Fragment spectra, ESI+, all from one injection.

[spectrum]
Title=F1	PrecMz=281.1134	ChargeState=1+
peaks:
    56.965: 1.8
    83.060: 10.8 <C4H7N2+ (loss of C9H10O5)>
    84.044: 53.7 <C4H6NO+ (loss of C9H11NO4)>
    84.960: 2.9
    101.071: 4.1 <C4H9N2O+ (loss of C9H8O4)>
    102.055: 1.8 <C4H8NO2+ (loss of C9H9NO3)>
    107.049: 69.1 <C7H7O+ (loss of C6H10N2O4)>
    129.066: 18.8 <C5H9N2O2+ (loss of C8H8O3)>
    130.050: 100.0 <C5H8NO3+ (loss of C8H9NO2)>
    147.076: 13.7 <C5H11N2O3+ (loss of C8H6O2)>
    150.027: 1.8
    151.028: 1.5
    152.070: 16.0 <C8H10NO2+ (loss of C5H7NO3)>
    263.103: 1.5 <C13H15N2O4+ (loss of H2O)>
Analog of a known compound (NC(=O)CCC(NC(=O)CCc1ccccc1)C(=O)O); mass difference +1.9793, +O -CH2. So [M+H]+ of C13H16N2O5. It comes off at 3.9 min. Energy setting: 35.

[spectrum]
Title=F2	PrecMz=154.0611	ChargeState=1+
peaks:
    69.045: 4.1 <C3H5N2+ (loss of C3H3NO2)>
    84.960: 1.1
    94.040: 2.6
    95.024: 13.3 <C4H3N2O+ (loss of C2H5NO)>
    112.051: 100.0 <C4H6N3O+ (loss of C2H2O)>
    154.061: 1.9 <precursor>
Ion C6H8N3O2+, likely [M+H]+ of C6H7N3O2; structure open. It comes off at 4.0 min. Energy setting: 35.
Ranked candidates for C6H7N3O2 [M+H]+: N-(2-oxo-1H-pyrimidin-6-yl)acetamide, CC(=O)Nc1ccnc(=O)[nH]1 49% | 1-acetyl-4-aminopyrimidin-2-one, CC(=O)n1ccc(N)nc1=O 3% | other 48%

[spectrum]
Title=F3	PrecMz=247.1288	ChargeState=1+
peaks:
    56.050: 6.7 <C3H6N+ (loss of C7H13NO5)>
    70.029: 26.1 <C3H4NO+ (loss of C7H15NO4)>
    74.024: 29.6 <C2H4NO2+ (loss of C8H15NO3)>
    74.060: 12.8 <C3H8NO+ (loss of C7H11NO4)>
    86.060: 20.1 <C4H8NO+ (loss of C6H11NO4)>
    86.096: 100.0 <C5H12N+ (loss of C5H7NO5)>
    88.039: 12.2 <C3H6NO2+ (loss of C7H13NO3)>
    102.055: 14.0 <C4H8NO2+ (loss of C6H11NO3)>
    114.055: 16.1 <C5H8NO2+ (loss of C5H11NO3)>
    132.066: 50.7 <C5H10NO3+ (loss of C5H9NO2)>
    132.102: 24.8 <C6H14NO2+ (loss of C4H5NO3)>
    160.061: 46.4 <C6H10NO4+ (loss of C4H9NO)>
    201.124: 30.7 <C9H17N2O3+ (loss of CH2O2)>
    247.129: 5.5 <precursor>
Ion C10H19N2O5+, likely [M+H]+ of C10H18N2O5; structure open. Likely class: Carboxylic acids and derivatives. It comes off at 4.0 min. Energy setting: 35.
Ranked candidates for C10H18N2O5 [M+H]+: CCCNC(=O)C(C)N(CC(=O)O)CC(=O)O 6% | CCN(CC=O)CCN(CC(=O)O)CC(=O)O 5% | other 89%

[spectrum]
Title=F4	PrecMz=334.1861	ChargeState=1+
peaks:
    60.081: 12.7 <C3H10N+>
    67.054: 11.2 <C5H7+>
    81.070: 4.9 <C6H9+>
    85.029: 100.0 <C4H5O2+>
    85.065: 6.8 <C5H9O+>
    109.065: 16.4 <C7H9O+>
    113.060: 7.1 <C6H9O2+>
    137.060: 39.6 <C8H9O2+ (loss of C7H19NO5)>
    144.102: 5.7 <C7H14NO2+ (loss of C8H14O5)>
    145.049: 6.1 <C6H9O4+ (loss of C9H19NO3)>
    155.070: 6.0 <C8H11O3+ (loss of C7H17NO4)>
    173.081: 3.5
    257.102: 5.9 <C12H17O6+ (loss of C3H11NO)>
    334.186: 56.8 <precursor>
Ion formula C15H28NO7+; adduct and structure open. Likely class: Fatty Acyls. It comes off at 4.0 min. Energy setting: 35.

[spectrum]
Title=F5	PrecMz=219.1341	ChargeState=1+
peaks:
    56.050: 3.3
    84.081: 100.0 <C5H10N+ (loss of C4H9NO4)>
    98.096: 10.5 <C6H12N+ (loss of C3H7NO4)>
    130.086: 1.5
    141.102: 1.1
    173.128: 6.7 <C8H17N2O2+ (loss of CH2O2)>
    219.134: 2.4 <precursor>
Ion C9H19N2O4+, likely [M+H]+ of C9H18N2O4; structure open. Likely class: Carboxylic acids and derivatives. It comes off at 4.0 min. Energy setting: 35.

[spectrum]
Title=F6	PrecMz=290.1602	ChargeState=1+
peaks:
    57.034: 4.6 <C3H5O+>
    60.081: 13.9 <C3H10N+>
    73.029: 5.4 <C3H5O2+>
    85.028: 100.0 <C4H5O2+>
    87.082: 1.8
    101.023: 46.2 <C4H5O3+ (loss of C9H19NO3)>
    129.055: 24.1 <C6H9O3+ (loss of C7H15NO3)>
    144.102: 5.2 <C7H14NO2+ (loss of C6H10O4)>
    147.065: 2.9
    175.954: 1.9
    185.044: 2.8
    231.086: 5.3 <C10H15O6+ (loss of C3H9N)>
    244.170: 1.7
    290.160: 40.0 <precursor>
CAR 6:1;O2, C13H23NO6, [M+H]+; acylcarnitine by its class-specific fragments. It comes off at 4.0 min. Energy setting: 35.

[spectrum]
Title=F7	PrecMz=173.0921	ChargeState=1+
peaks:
    55.054: 2.0
    56.050: 33.9 <C3H6N+ (loss of C4H7NO3)>
    67.054: 10.2 <C5H7+ (loss of C2H6N2O3)>
    82.029: 1.5
    82.065: 21.2 <C5H8N+ (loss of C2H5NO3)>
    84.045: 11.2 <C4H6NO+ (loss of C3H7NO2)>
    84.081: 100.0 <C5H10N+ (loss of C2H3NO3)>
    98.060: 13.8 <C5H8NO+ (loss of C2H5NO2)>
    100.076: 37.0 <C5H10NO+ (loss of C2H3NO2)>
    110.060: 11.9 <C6H8NO+ (loss of CH5NO2)>
    127.087: 53.6 <C6H11N2O+ (loss of CH2O2)>
    128.071: 5.3 <C6H10NO2+ (loss of CH3NO)>
    173.092: 10.6 <precursor>
Ion formula C7H13N2O3+; adduct and structure open. Likely class: Carboxylic acids and derivatives. It comes off at 4.0 min. Energy setting: 35.

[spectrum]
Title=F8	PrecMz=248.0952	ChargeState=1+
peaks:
    79.054: 40.9 <C6H7+ (loss of C4H11NO4S)>
    81.034: 4.2 <C5H5O+ (loss of C5H13NO3S)>
    83.049: 25.9 <C5H7O+ (loss of C5H11NO3S)>
    95.049: 11.7 <C6H7O+ (loss of C4H11NO3S)>
    97.011: 3.4
    107.049: 100.0 <C7H7O+ (loss of C3H11NO3S)>
    109.028: 7.0 <C6H5O2+ (loss of C4H13NO2S)>
    111.044: 5.4 <C6H7O2+ (loss of C4H11NO2S)>
    125.060: 7.3 <C7H9O2+ (loss of C3H9NO2S)>
    135.044: 26.0 <C8H7O2+ (loss of C2H11NO2S)>
    143.016: 3.8
    153.054: 11.7 <C8H9O3+ (loss of C2H9NOS)>
    171.065: 18.0 <C8H11O4+ (loss of C2H7NS)>
    231.069: 24.7 <C10H15O4S+ (loss of NH3)>
Ion formula C10H18NO4S+; adduct and structure open. It comes off at 4.0 min. Energy setting: 35.

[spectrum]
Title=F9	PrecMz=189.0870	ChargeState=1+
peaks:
    56.050: 80.3 <C3H6N+ (loss of C4H7NO4)>
    58.065: 8.9 <C3H8N+ (loss of C4H5NO4)>
    70.065: 3.9
    74.060: 8.5 <C3H8NO+ (loss of C4H5NO3)>
    84.068: 2.1
    85.076: 2.2
    86.060: 2.0
    88.039: 2.3
    102.055: 100.0 <C4H8NO2+ (loss of C3H5NO2)>
    114.055: 3.4
    130.074: 3.9
    132.066: 2.3
    143.082: 4.5 <C6H11N2O2+ (loss of CH2O2)>
    189.087: 7.7 <precursor>
Ion formula C7H13N2O4+; adduct and structure open. Likely class: Carboxylic acids and derivatives. Possibly formed in the source. It comes off at 4.1 min. Energy setting: 35.

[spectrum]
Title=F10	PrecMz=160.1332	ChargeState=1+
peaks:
    55.018: 27.1 <C3H3O+ (loss of C5H15NO)>
    55.054: 100.0 <C4H7+ (loss of C4H11NO2)>
    56.050: 46.3 <C3H6N+ (loss of C5H12O2)>
    69.070: 14.8 <C5H9+ (loss of C3H9NO2)>
    74.060: 32.6 <C3H8NO+ (loss of C5H10O)>
    83.086: 40.6 <C6H11+ (loss of C2H7NO2)>
    86.060: 51.9 <C4H8NO+ (loss of C4H10O)>
    88.039: 14.1 <C3H6NO2+ (loss of C5H12)>
    97.101: 53.0 <C7H13+ (loss of CH5NO2)>
    114.055: 21.8
    124.112: 32.3 <C8H14N+ (loss of 2 H2O)>
    132.066: 56.5
    142.123: 94.0 <C8H16NO+ (loss of H2O)>
    160.133: 17.1 <precursor>
Ion formula C8H18NO2+; adduct and structure open. It comes off at 4.1 min. Energy setting: 35.

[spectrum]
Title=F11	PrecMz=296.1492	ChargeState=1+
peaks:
    60.081: 7.9 <C3H10N+>
    85.029: 100.0 <C4H5O2+>
    107.049: 13.5 <C7H7O+ (loss of C8H15NO4)>
    132.066: 5.3 <C5H10NO3+ (loss of C10H12O2)>
    133.069: 5.5
    134.070: 2.6
    135.073: 1.9
    144.102: 2.9
    160.060: 3.4
    161.064: 5.3
    162.065: 3.8
    163.068: 4.7
    237.076: 5.6 <C12H13O5+ (loss of C3H9N)>
    296.149: 20.1 <precursor>
Ion formula C15H22NO5+; adduct and structure open. Likely class: Fatty Acyls. It comes off at 4.1 min. Energy setting: 35.

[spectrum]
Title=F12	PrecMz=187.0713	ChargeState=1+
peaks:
    56.050: 12.4 <C3H6N+ (loss of C4H5NO4)>
    70.065: 14.5 <C4H8N+ (loss of C3H3NO4)>
    83.061: 11.5 <C4H7N2+ (loss of C3H4O4)>
    84.068: 3.3
    85.076: 4.0 <C4H9N2+ (loss of C3H2O4)>
    88.022: 1.5
    97.076: 34.0 <C5H9N2+ (loss of C2H2O4)>
    102.055: 6.0 <C4H8NO2+ (loss of C3H3NO2)>
    113.071: 2.1 <C5H9N2O+ (loss of C2H2O3)>
    129.066: 1.3
    130.050: 8.7 <C5H8NO3+ (loss of C2H3NO)>
    131.082: 2.0 <C5H11N2O2+ (loss of C2O2)>
    142.074: 10.4
    187.071: 100.0 <precursor>
Ion formula C7H11N2O4+; adduct and structure open. Likely class: Carboxylic acids and derivatives. It comes off at 4.2 min. Energy setting: 35.

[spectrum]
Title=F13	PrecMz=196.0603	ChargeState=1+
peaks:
    65.039: 6.3 <C5H5+ (loss of C4H5NO4)>
    91.054: 1.0
    93.034: 2.1
    99.935: 1.5
    111.044: 6.6 <C6H7O2+ (loss of C3H3NO2)>
    117.946: 1.3
    121.029: 100.0 <C7H5O2+ (loss of C2H5NO2)>
    137.060: 1.4
    150.092: 2.3
Ion formula C9H10NO4+; adduct and structure open. It comes off at 4.2 min. Energy setting: 35.

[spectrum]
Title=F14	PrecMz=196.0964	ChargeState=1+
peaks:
    65.039: 4.9 <C5H5+ (loss of C5H9NO3)>
    84.960: 2.7
    91.054: 4.7 <C7H7+ (loss of C3H7NO3)>
    94.042: 2.5
    109.065: 7.9 <C7H9O+ (loss of C3H5NO2)>
    111.044: 6.8 <C6H7O2+ (loss of C4H7NO)>
    117.946: 3.0
    118.065: 7.2 <C8H8N+ (loss of C2H6O3)>
    121.029: 100.0 <C7H5O2+ (loss of C3H9NO)>
    121.065: 3.8
    133.065: 10.0 <C9H9O+ (loss of CH5NO2)>
    137.060: 17.8 <C8H9O2+ (loss of C2H5NO)>
    150.092: 15.5 <C9H12NO+ (loss of CH2O2)>
    179.071: 5.9 <C10H11O3+ (loss of NH3)>
Ion formula C10H14NO3+; adduct and structure open. It comes off at 4.2 min. Energy setting: 35.

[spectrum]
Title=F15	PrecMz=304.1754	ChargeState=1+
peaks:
    60.081: 16.5 <C3H10N+>
    69.070: 17.2 <C5H9+>
    85.029: 100.0 <C4H5O2+>
    86.097: 22.4 <C5H12N+>
    97.065: 15.2 <C6H9O+>
    115.075: 12.8 <C6H11O2+ (loss of C8H15NO4)>
    125.060: 59.7 <C7H9O2+ (loss of C7H17NO4)>
    132.102: 9.0 <C6H14NO2+ (loss of C8H12O4)>
    143.070: 31.0 <C7H11O3+ (loss of C7H15NO3)>
    144.102: 6.2 <C7H14NO2+ (loss of C7H12O4)>
    161.081: 5.2 <C7H13O4+ (loss of C7H13NO2)>
    227.091: 13.2 <C11H15O5+ (loss of C3H11NO)>
    245.102: 12.3 <C11H17O6+ (loss of C3H9N)>
    304.176: 62.4 <precursor>
CAR 7:1;O2, C14H25NO6, [M+H]+; acylcarnitine by its class-specific fragments. It comes off at 4.2 min. Energy setting: 35.

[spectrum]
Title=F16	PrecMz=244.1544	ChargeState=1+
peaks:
    55.054: 3.1 <C4H7+ (loss of C8H15NO4)>
    57.034: 1.6 <C3H5O+ (loss of C9H17NO3)>
    60.081: 4.9 <C3H10N+ (loss of C9H12O4)>
    83.049: 8.9 <C5H7O+ (loss of C7H15NO3)>
    85.029: 100.0 <C4H5O2+ (loss of C8H17NO2)>
    98.977: 1.4
    101.060: 4.0 <C5H9O2+ (loss of C7H13NO2)>
    116.987: 2.0
    143.998: 1.0
    144.102: 1.3 <C7H14NO2+ (loss of C5H8O2)>
    171.993: 1.3
    185.081: 12.2 <C9H13O4+ (loss of C3H9N)>
    244.155: 8.6 <precursor>
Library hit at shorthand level: CAR 5:1 | C12H22NO4 | [M]+. It comes off at 4.3 min. Energy setting: 35.

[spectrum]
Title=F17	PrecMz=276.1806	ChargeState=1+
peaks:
    57.034: 1.3
    60.081: 7.8 <C3H10N+>
    69.070: 6.7 <C5H9+>
    85.028: 100.0 <C4H5O2+ (loss of C9H21NO3)>
    97.065: 1.9
    103.039: 5.9 <C4H7O3+ (loss of C9H19NO2)>
    115.075: 4.4 <C6H11O2+ (loss of C7H15NO3)>
    144.102: 3.3
    145.049: 5.8 <C6H9O4+ (loss of C7H17NO)>
    159.092: 1.2
    199.097: 1.7
    217.107: 3.8
    276.181: 26.5 <precursor>
Level 3: CAR 6:0;O | C13H25NO5 | [M+H]+. The places of the oxygens and of any double bond are not determined. It comes off at 4.3 min. Energy setting: 35.

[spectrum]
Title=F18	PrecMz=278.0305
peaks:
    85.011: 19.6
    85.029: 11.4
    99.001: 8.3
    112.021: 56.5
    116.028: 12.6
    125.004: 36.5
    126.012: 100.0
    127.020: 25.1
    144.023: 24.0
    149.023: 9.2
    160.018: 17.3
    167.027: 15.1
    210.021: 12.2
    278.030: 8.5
Unassigned. It comes off at 4.3 min. Energy setting: 35.

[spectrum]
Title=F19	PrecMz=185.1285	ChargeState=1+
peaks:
    69.034: 2.0
    70.065: 5.9 <C4H8N+ (loss of C5H9NO2)>
    98.060: 46.1 <C5H8NO+ (loss of C4H9NO)>
    100.076: 7.5 <C5H10NO+ (loss of C4H7NO)>
    125.107: 15.2 <C7H13N2+ (loss of C2H4O2)>
    126.091: 100.0 <C7H12NO+ (loss of C2H5NO)>
    143.118: 7.9 <C7H15N2O+ (loss of C2H2O)>
    185.129: 7.2 <precursor>
Ion formula C9H17N2O2+; adduct and structure open. Likely class: Pyrrolidines. It comes off at 4.3 min. Energy setting: 35.

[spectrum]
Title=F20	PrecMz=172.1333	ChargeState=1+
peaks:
    55.018: 55.5 <C3H3O+ (loss of C6H15NO)>
    67.054: 30.5 <C5H7+ (loss of C4H11NO2)>
    81.070: 4.9 <C6H9+ (loss of C3H9NO2)>
    91.054: 24.9 <C7H7+ (loss of C2H11NO2)>
    93.070: 18.8 <C7H9+ (loss of C2H9NO2)>
    95.086: 55.1 <C7H11+ (loss of C2H7NO2)>
    109.101: 19.9 <C8H13+ (loss of CH5NO2)>
    110.096: 4.2 <C7H12N+ (loss of C2H6O2)>
    119.086: 25.7 <C9H11+ (loss of 2 H2O + NH3)>
    136.112: 5.2 <C9H14N+ (loss of 2 H2O)>
    137.096: 53.2 <C9H13O+ (loss of H2O + NH3)>
    154.123: 100.0 <C9H16NO+ (loss of H2O)>
    155.107: 4.6 <C9H15O2+ (loss of NH3)>
    172.133: 40.1 <precursor>
C9H17NO2, seen as [M+H]+. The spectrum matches gabapentin, NCC1(CC(=O)O)CCCCC1 (MSI level 2). (Organic acids and derivatives > Carboxylic acids and derivatives). It comes off at 4.3 min. Energy setting: 35.

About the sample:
Mass spectrometer: Thermo Orbitrap ID-X tribrid
Run type: pooled QC
This injection: material: Blood (plasma); chromatography: Reversed phase; Thermo Accucore C18 (100 2.1mm, 2.6um)
Title: Metabolomics of COVID patients
